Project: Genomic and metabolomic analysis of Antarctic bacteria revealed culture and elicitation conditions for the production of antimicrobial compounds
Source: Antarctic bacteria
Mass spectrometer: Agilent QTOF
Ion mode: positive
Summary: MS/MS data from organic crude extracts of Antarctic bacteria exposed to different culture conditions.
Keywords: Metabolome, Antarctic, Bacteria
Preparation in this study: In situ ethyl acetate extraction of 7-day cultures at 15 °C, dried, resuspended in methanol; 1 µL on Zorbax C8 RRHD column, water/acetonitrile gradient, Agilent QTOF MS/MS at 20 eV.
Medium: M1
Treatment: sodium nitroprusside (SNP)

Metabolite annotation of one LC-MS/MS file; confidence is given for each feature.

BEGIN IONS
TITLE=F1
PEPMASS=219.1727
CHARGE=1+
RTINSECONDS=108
69.0335 100 C4H5O+
105.0683 81 C8H9+
91.0546 75 C7H7+
133.0994 72 C10H13+ (C5H10O lost)
117.0652 71
65.0363 68
149.0942 63 C10H13O+ (C5H10 lost)
120.0936 60
78.0401 56
161.1284 50
119.0836 49 C9H11+
79.0512 47
69.0674 44
57.0696 39 C4H9+
143.0840 39
148.0811 39
121.0981 38
139.0552 32
124.0692 30
106.0639 25
162.0958 24
191.1433 24 C13H19O+ (C2H4 lost)
END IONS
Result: The ion is C15H23O+.

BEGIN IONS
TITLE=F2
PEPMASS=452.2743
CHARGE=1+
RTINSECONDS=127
311.2576 100 C19H35O3+
312.2585 46
210.1893 41
205.1503 28
69.0339 25 C4H5O+
71.0876 23
386.2880 21
398.1053 19
95.0823 17
434.2607 15 C21H41NO6P+ (H2O lost)
69.0697 10 C5H9+
155.0062 9
187.1061 9
219.2089 8 C16H27+
109.0981 6
382.1934 6
299.2583 5 C18H35O3+
97.0673 4
313.2725 4 C19H37O3+
96.0890 4
END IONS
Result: LPE 16:1, C21H42NO7P, [M+H]+; lysophosphatidylethanolamine by its class-specific fragments.

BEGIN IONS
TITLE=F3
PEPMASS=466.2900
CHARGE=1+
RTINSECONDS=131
325.2727 100 C20H37O3+
326.2738 31
62.0584 19 C2H8NO+
59.0498 7 C3H7O+
89.0594 6 C4H9O2+
97.1001 5 C7H13+
95.0832 5
121.0988 4
327.2814 4
57.0317 4
98.9825 4
294.2910 3
83.0831 3
294.2777 3
137.8459 3
246.1795 3
433.2266 2
121.9945 2
165.1630 2
231.2044 2
123.1142 2
END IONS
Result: LPE 17:1, C22H44NO7P, [M+H]+; lysophosphatidylethanolamine by its class-specific fragments.

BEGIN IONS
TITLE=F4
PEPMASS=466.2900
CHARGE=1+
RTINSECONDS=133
466.2960 100 precursor
325.2713 71 C20H37O3+
62.0600 61 C2H8NO+
448.2809 30 C22H43NO6P+ (H2O lost)
453.3338 23
326.2755 15
216.0582 13
449.2800 12
405.2362 10 C20H38O6P+ (C2H7NO lost)
71.0828 8
406.2473 7
64.0643 7
294.2834 6
57.0682 6 C4H9+
198.0509 6 C5H13NO5P+
157.1190 6
325.2277 5
328.1525 4 C12H27NO7P+
312.2770 4
451.2453 4
450.2788 3
89.0590 3
END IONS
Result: LPE 17:1, C22H44NO7P, [M+H]+; lysophosphatidylethanolamine by its class-specific fragments. The chain is known only by its carbons and double bonds.

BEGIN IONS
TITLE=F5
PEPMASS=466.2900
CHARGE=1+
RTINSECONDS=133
325.2735 100 C20H37O3+
326.2776 20
62.0595 18 C2H8NO+
57.0705 12 C4H9+
133.0878 12
294.2741 9
124.0162 7
89.0602 7 C4H9O2+
63.0635 5
420.1297 5
85.0643 5 C5H9O+
57.0335 5 C3H5O+
147.0870 4
327.2944 4
283.1764 4
177.1129 4 C8H17O4+
155.0148 4
448.2902 3
355.0797 3
125.0992 3
110.1010 3
171.1696 3
END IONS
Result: Lipid: LPE 17:1 (C22H44NO7P, [M+H]+).
